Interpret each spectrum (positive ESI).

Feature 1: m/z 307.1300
79.055 (9, C6H7+), 81.034 (16, C5H5O+), 81.070 (12, C6H9+), 83.050 (7, C5H7O+), 91.055 (8, C7H7+), 93.070 (21, C7H9+), 95.050 (23, C6H7O+), 107.086 (7, C8H11+), 151.112 (19, C10H15O+ (loss of C8H5NaO2)), 307.130 (100, precursor)
Annotation: Ion formula C18H20NaO3+; adduct and structure open. Another ion of the same compound would help confirm this. Estimated probability 0.94. Elutes at 5.2 min.

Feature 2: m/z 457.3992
81.071 (3, C6H9+), 88.076 (3, C4H10NO+), 95.086 (3, C7H11+), 109.102 (3, C8H13+), 112.076 (4, C6H10NO+), 116.071 (42, C5H10NO2+), 158.081 (15, C7H12NO3+), 380.314 (10, C23H42NO3+ (loss of C3H11NO)), 398.326 (22, C23H44NO4+ (loss of C3H9N)), 457.399 (100, precursor)
Annotation: Ion formula C26H53N2O4+; adduct and structure open. Estimated probability 0.99. Elutes at 5.2 min.

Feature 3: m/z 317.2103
81.070 (63, C6H9+), 91.055 (52, C7H7+), 93.070 (54, C7H9+), 105.070 (59, C8H9+), 117.070 (50, C9H9+), 119.086 (48, C9H11+ (loss of C11H18O3)), 131.086 (53, C10H11+ (loss of C10H18O3)), 143.086 (45, C11H11+ (loss of C9H18O3)), 299.200 (59, C20H27O2+ (loss of H2O)), 317.210 (100, precursor)
Annotation: Ion formula C20H29O3+; adduct and structure open. Estimated probability 1.00. Elutes at 5.2 min.
Candidates, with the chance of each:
  15-deoxy-PGJ2, CCCCCC=CC=C1C(=O)C=CC1CC=CCCCC(=O)O as [M+H]+ 0.14
  CC(C)c1ccc2c(c1)C(O)CC1C(C)(C(=O)O)CCCC21C as [M+H]+ 0.10
  Prostaglandin J2, CCCCCC(O)C=CC1C(=O)C=CC1CC=CCCCC(=O)O as [M+H-H2O]+ 0.07
  12-deoxy-J2-IsoP, CCCCCC=CCC=CC=C1C(=O)C=CC1CCCC(=O)O as [M+H]+ 0.04
  something else 0.65

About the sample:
Species: Stachytarpheta cayennensis
Instrument: Q Exactive
Sample metadata: extract: methanol-water (4:1); latitude and longitude as deposited: 21.64 N, 158.07 W; material: plant; method: C18 reverse phase, positive mode, Q Exactive
Study: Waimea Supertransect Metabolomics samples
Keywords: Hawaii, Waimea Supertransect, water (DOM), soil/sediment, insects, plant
